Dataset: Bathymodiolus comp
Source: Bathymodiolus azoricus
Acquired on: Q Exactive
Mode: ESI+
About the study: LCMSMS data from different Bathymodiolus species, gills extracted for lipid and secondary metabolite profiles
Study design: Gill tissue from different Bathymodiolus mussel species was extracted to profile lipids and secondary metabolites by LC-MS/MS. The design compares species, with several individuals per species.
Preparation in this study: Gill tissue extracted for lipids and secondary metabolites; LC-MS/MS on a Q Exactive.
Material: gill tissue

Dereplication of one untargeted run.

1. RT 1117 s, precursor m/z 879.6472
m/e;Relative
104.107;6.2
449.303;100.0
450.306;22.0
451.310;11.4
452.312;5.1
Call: No confident match or formula.

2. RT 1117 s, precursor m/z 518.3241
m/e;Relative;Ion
60.082;3.2;
86.097;10.4;C5H12N+
104.107;80.6;C5H14NO+
184.073;100.0;C5H15NO4P+
458.235;5.5;
500.314;5.3;C26H47NO6P+ (H2O lost)
Call: Fragments are those of a lysophosphatidylcholine. Mass fits LPC 18:3, C26H48NO7P, as [M+H]+.

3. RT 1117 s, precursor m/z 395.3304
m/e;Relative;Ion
59.050;22.1;C3H7O+
69.071;65.2;C5H9+
93.070;18.1;C7H9+
95.086;15.6;C7H11+
107.086;43.0;C8H11+
109.101;24.2;C8H13+
111.117;40.9;C8H15+
121.101;43.2;C9H13+
135.117;17.9;C10H15+
149.133;27.3;C11H17+
163.148;100.0;C12H19+
201.164;18.3;C15H21+ (C13H22O lost)
377.319;36.7;
395.330;68.0;C28H43O+ precursor
Call: Composition C28H43O+; not identified further.

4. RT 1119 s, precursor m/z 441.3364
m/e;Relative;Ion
59.050;100.0;C3H7O+
69.070;55.7;C5H9+
81.070;41.8;C6H9+
89.060;36.7;
95.086;24.3;C7H11+
98.985;23.3;
109.101;26.7;C8H13+
117.091;34.8;C6H13O2+
139.015;37.8;
219.175;25.6;C15H23O+
233.190;35.4;C16H25O+
301.216;67.6;
303.196;71.6;C19H27O3+ (C10H18 lost)
391.299;38.3;
Call: Composition C29H45O3+; not identified further. Likely class: Steroids and steroid derivatives.

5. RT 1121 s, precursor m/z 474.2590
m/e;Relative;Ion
104.108;3.4;
120.966;66.0;
135.117;3.5;
145.998;4.4;C2H6NNaO3P+
164.008;50.1;C2H8NNaO4P+
195.002;3.7;
311.258;100.0;C19H35O3+ (C2H7NNaO4P lost)
312.261;8.9;
333.240;8.6;C19H34NaO3+ (C2H8NO4P lost)
431.217;39.2;C19H37NaO7P+ (C2H5N lost)
432.220;5.0;
Call: C21H42NNaO7P+; most likely C21H42NO7P as [M+Na]+. No structure assigned. Likely class: Glycerophospholipids.

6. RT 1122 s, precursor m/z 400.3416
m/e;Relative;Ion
57.071;4.1;C4H9+
60.082;14.2;C3H10N+
71.086;5.3;C5H11+
85.029;100.0;C4H5O2+
239.236;3.5;
321.178;3.0;
339.188;3.1;
341.268;8.9;
357.140;3.3;
400.342;38.8;C23H46NO4+ precursor
Call: Composition C23H46NO4+; not identified further.

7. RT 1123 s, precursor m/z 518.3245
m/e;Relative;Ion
60.082;3.1;
86.097;10.9;C5H12N+
104.107;76.7;C5H14NO+
105.111;3.6;
184.073;100.0;C5H15NO4P+
225.946;3.5;
458.236;5.9;
500.314;4.4;C26H47NO6P+ (H2O lost)
Call: Fragments are those of a lysophosphatidylcholine. Mass fits LPC 18:3, C26H48NO7P, as [M+H]+.

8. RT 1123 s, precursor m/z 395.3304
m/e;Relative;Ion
59.050;14.5;C3H7O+
69.071;39.9;C5H9+
93.070;17.4;C7H9+
95.086;14.0;C7H11+
107.086;45.9;C8H11+
109.102;23.7;C8H13+
111.117;23.3;C8H15+
121.101;39.0;C9H13+
135.117;18.0;C10H15+
149.133;25.1;C11H17+
163.148;100.0;C12H19+
201.164;16.8;C15H21+ (C13H22O lost)
377.320;36.2;C28H41+ (H2O lost)
395.330;71.8;C28H43O+ precursor
Call: Composition C28H43O+; not identified further.

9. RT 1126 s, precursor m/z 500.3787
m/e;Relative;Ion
57.034;8.6;C3H5O+
59.050;100.0;C3H7O+
86.097;15.2;
104.107;20.8;
115.076;4.3;C6H11O2+
117.091;34.6;C6H13O2+
175.133;3.8;
184.073;8.1;
276.950;10.5;
317.145;3.9;
336.803;9.7;
338.801;20.3;
362.783;6.5;
364.780;9.4;
Call: Composition C24H54NO9+; not identified further. Likely class: Organooxygen compounds.

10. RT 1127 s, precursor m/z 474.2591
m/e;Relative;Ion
81.070;3.0;
83.086;3.1;
120.966;67.3;
135.117;3.3;
145.998;5.5;C2H6NNaO3P+
164.008;44.9;C2H8NNaO4P+
195.003;6.9;C3H9NaO6P+
311.258;99.9;
312.261;10.5;
333.240;9.6;C19H34NaO3+ (C2H8NO4P lost)
351.248;3.6;
413.206;13.0;C19H35NaO6P+ (C2H7NO lost)
431.217;100.0;C19H37NaO7P+ (C2H5N lost)
432.220;11.5;
Call: C21H42NNaO7P+; most likely C21H42NO7P as [M+Na]+. No structure assigned. Likely class: Glycerophospholipids.

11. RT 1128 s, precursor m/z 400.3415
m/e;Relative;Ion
57.071;3.1;
60.082;13.5;C3H10N+
71.086;4.7;C5H11+
83.086;3.0;
85.029;100.0;C4H5O2+
144.103;3.6;
239.238;3.0;
321.176;4.1;
339.187;4.0;
341.268;9.0;
357.139;5.0;
400.342;41.5;C23H46NO4+ precursor
Call: Composition C23H46NO4+; not identified further. Likely class: Fatty Acyls.

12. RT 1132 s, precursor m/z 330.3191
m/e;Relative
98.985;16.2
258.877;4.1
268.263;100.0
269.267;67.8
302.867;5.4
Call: Not annotated.

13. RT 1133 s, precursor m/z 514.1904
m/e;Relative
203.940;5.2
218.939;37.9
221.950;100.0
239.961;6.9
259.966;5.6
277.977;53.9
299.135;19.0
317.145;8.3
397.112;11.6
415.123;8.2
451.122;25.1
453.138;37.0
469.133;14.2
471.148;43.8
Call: Unassigned.

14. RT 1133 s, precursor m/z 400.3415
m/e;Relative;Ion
57.071;5.4;C4H9+
60.082;12.8;C3H10N+
69.070;5.3;C5H9+
71.086;5.6;C5H11+
85.029;100.0;C4H5O2+
85.102;3.7;
95.086;3.0;
127.033;3.7;
144.102;3.2;
321.176;4.4;
339.188;6.1;
341.268;8.8;
357.138;4.7;
400.342;36.5;C23H46NO4+ precursor
Call: Lipid: CAR 16:0 (C23H45NO4, [M+H]+).

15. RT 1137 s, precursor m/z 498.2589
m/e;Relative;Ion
57.071;4.2;C4H9+
59.050;6.7;C3H7O+
89.060;4.2;C4H9O2+
101.060;4.6;C5H9O2+
104.107;5.4;C5H14NO+
120.966;11.5;
195.003;6.8;C3H9NaO6P+
274.952;4.3;
335.257;9.9;C19H36NaO3+ (C4H6NO4P lost)
357.240;7.7;C21H34NaO3+ (C2H8NO4P lost)
375.251;6.9;C21H36NaO4+ (C2H6NO3P lost)
437.205;21.6;
455.217;100.0;C21H37NaO7P+ (C2H5N lost)
456.220;13.4;
Call: Lipid LPE 18:3 (C23H42NO7P, [M+Na]+); chains and positions are not fixed.

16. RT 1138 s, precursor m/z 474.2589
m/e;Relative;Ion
120.966;11.2;
145.998;3.3;
164.008;4.4;C2H8NNaO4P+
195.003;6.1;C3H9NaO6P+
311.258;26.3;C17H36NaO3+ (C4H6NO4P lost)
351.251;3.3;
413.206;17.4;
431.217;100.0;C19H37NaO7P+ (C2H5N lost)
432.220;11.1;
Call: Composition C21H42NNaO7P+; not identified further. Likely class: Glycerophospholipids.

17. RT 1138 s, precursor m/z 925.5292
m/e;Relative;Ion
104.108;5.1;C5H14NO+
311.258;9.1;C19H35O3+
413.208;15.4;
431.217;100.0;
432.220;7.0;
474.260;18.6;C21H42NNaO7P+
Call: Composition C42H84N2NaO14P2+; not identified further. Likely class: Glycerophospholipids.

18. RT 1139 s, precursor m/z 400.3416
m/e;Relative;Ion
57.071;4.8;C4H9+
60.082;12.1;C3H10N+
69.071;6.4;C5H9+
71.086;7.1;C5H11+
83.086;3.6;
85.029;100.0;C4H5O2+
85.102;6.0;C6H13+
111.117;3.8;
129.055;3.8;
239.237;3.9;
339.188;4.3;
341.269;9.1;C20H37O4+ (C3H9N lost)
357.139;4.6;
400.342;36.5;C23H46NO4+ precursor
Call: Fragments are those of a acylcarnitine. Mass fits CAR 16:0, C23H45NO4, as [M+H]+. The spectrum gives chain length, not branching or attachment site.

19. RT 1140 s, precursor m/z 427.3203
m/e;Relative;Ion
59.050;65.5;C3H7O+
69.071;45.2;C5H9+
81.070;33.6;C6H9+
95.086;29.6;C7H11+
101.060;34.0;C5H9O2+
107.086;41.9;C8H11+
109.101;100.0;C8H13+
201.127;52.0;C14H17O+
215.143;45.0;C15H19O+
285.243;71.7;C17H33O3+ (C11H10 lost)
286.246;63.6;
327.231;54.4;
409.310;78.7;C28H41O2+ (H2O lost)
427.321;77.2;C28H43O3+ precursor
Call: Composition C28H43O3+; not identified further.

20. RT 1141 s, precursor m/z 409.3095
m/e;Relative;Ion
59.050;9.8;C3H7O+
81.070;12.1;C6H9+
95.086;9.1;C7H11+
101.060;49.0;C5H9O2+
107.086;14.6;C8H11+
109.101;46.9;C8H13+
149.133;8.8;C11H17+
163.148;14.6;C12H19+
201.127;30.4;C14H17O+
215.143;14.2;C15H19O+ (C13H22O lost)
327.232;47.2;C22H31O2+ (C6H10 lost)
353.247;10.0;
391.300;10.6;C28H39O+ (H2O lost)
409.310;100.0;C28H41O2+ precursor
Call: Tentative composition C28H41O2+. May be an in-source fragment of 19.

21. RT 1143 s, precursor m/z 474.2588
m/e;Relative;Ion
120.966;10.4;
164.008;3.7;
195.003;6.2;C3H9NaO6P+
311.258;24.1;C17H36NaO3+ (C4H6NO4P lost)
351.250;3.4;
413.206;18.8;C19H35NaO6P+ (C2H7NO lost)
431.217;100.0;C19H37NaO7P+ (C2H5N lost)
432.220;11.1;
Call: Composition C21H42NNaO7P+; not identified further.

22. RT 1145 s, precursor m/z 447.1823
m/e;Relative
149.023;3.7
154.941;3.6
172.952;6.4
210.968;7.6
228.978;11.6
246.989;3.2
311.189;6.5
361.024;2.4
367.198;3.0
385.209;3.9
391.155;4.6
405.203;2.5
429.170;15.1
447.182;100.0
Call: Not annotated.

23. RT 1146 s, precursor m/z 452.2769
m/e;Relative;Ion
62.061;21.5;C2H8NO+
83.086;3.2;
155.010;7.5;C3H8O5P+
237.221;3.2;
280.263;7.6;C18H34NO+ (C3H9O6P lost)
311.258;100.0;C19H35O3+ (C2H8NO4P lost)
312.261;37.6;
Call: [M+H]+ of LPE 16:1, C21H42NO7P (rule-based lipid annotation).

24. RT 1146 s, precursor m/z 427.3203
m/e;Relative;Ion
59.050;50.6;C3H7O+
69.071;40.5;C5H9+
81.070;19.2;C6H9+
95.086;22.9;C7H11+
101.060;35.5;C5H9O2+
107.086;21.3;C8H11+
109.101;83.5;C8H13+
121.101;18.1;C9H13+
275.163;22.3;
285.242;46.6;C17H33O3+ (C11H10 lost)
286.245;50.1;
327.232;18.9;C22H31O2+ (C6H12O lost)
409.311;44.7;C28H41O2+ (H2O lost)
427.321;100.0;C28H43O3+ precursor
Call: Composition C28H43O3+; not identified further.

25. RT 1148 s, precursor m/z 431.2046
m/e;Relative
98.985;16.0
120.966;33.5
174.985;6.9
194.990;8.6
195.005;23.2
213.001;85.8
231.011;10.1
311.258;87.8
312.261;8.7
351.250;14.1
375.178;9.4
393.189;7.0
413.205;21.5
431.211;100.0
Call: Unassigned.

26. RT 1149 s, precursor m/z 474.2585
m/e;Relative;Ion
120.966;9.4;
164.008;3.2;
195.003;6.0;C3H9NaO6P+
311.258;22.0;C17H36NaO3+ (C4H6NO4P lost)
351.250;3.8;
413.206;18.4;C19H35NaO6P+ (C2H7NO lost)
431.217;100.0;C19H37NaO7P+ (C2H5N lost)
432.220;9.3;
Call: Composition C21H42NNaO7P+; not identified further. Likely class: Glycerophospholipids.

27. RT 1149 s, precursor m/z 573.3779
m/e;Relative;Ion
59.050;33.0;C3H7O+
69.070;52.2;C5H9+
81.070;35.9;C6H9+
85.029;23.6;C4H5O2+
89.060;43.7;
107.086;24.4;C8H11+
109.102;23.1;C8H13+
137.132;36.9;C10H17+
271.206;73.9;C19H27O+
276.880;27.3;
283.205;40.2;
393.316;25.8;C28H41O+ (C6H12O6 lost)
463.269;100.0;C26H39O7+ (C8H14 lost)
573.377;74.7;C34H53O7+ precursor
Call: C34H53O7+; most likely C34H52O7 as [M+H]+. No structure assigned.

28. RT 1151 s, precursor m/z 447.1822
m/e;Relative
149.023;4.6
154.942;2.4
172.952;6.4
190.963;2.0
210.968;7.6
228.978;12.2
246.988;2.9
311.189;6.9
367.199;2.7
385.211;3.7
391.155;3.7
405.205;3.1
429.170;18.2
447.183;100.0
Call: No confident match or formula.

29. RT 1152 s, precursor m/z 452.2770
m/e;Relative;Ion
62.061;18.9;C2H8NO+
155.010;6.7;C3H8O5P+
237.221;3.9;
280.263;7.2;
311.258;100.0;C19H35O3+ (C2H8NO4P lost)
312.261;10.8;
Call: [M+H]+ of LPE 16:1, C21H42NO7P (rule-based lipid annotation).

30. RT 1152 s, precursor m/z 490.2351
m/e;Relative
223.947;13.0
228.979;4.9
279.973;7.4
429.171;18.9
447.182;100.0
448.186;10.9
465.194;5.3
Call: Unassigned.

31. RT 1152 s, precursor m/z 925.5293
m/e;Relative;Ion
311.257;7.1;C17H36NaO3+
413.206;16.9;
431.217;100.0;
432.220;7.5;
474.259;20.8;
Call: Composition C42H84N2NaO14P2+; not identified further. Likely class: Glycerophospholipids.

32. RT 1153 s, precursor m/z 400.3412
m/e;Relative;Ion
57.071;9.2;C4H9+
60.082;11.7;C3H10N+
69.071;13.0;C5H9+
71.086;13.2;C5H11+
85.029;100.0;C4H5O2+
95.086;6.7;C7H11+
111.044;6.2;C6H7O2+
111.117;8.1;C8H15+
129.055;7.3;C6H9O3+
168.077;6.2;
303.131;8.9;
341.269;8.0;C20H37O4+ (C3H9N lost)
357.141;6.2;
400.343;40.0;C23H46NO4+ precursor
Call: acylcarnitine; CAR 16:0; C23H45NO4; [M+H]+.

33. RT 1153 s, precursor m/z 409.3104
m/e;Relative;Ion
57.071;6.7;C4H9+
59.050;19.5;C3H7O+
69.071;11.7;C5H9+
81.070;9.4;C6H9+
95.086;11.1;C7H11+
101.060;100.0;C5H9O2+
107.086;6.5;C8H11+
109.102;9.3;C8H13+
121.102;9.2;C9H13+
149.133;11.1;C11H17+
283.207;6.7;C20H27O+ (C8H14O lost)
311.257;11.2;
345.159;7.2;
409.311;45.0;C28H41O2+ precursor
Call: Level 4: C28H41O2+.
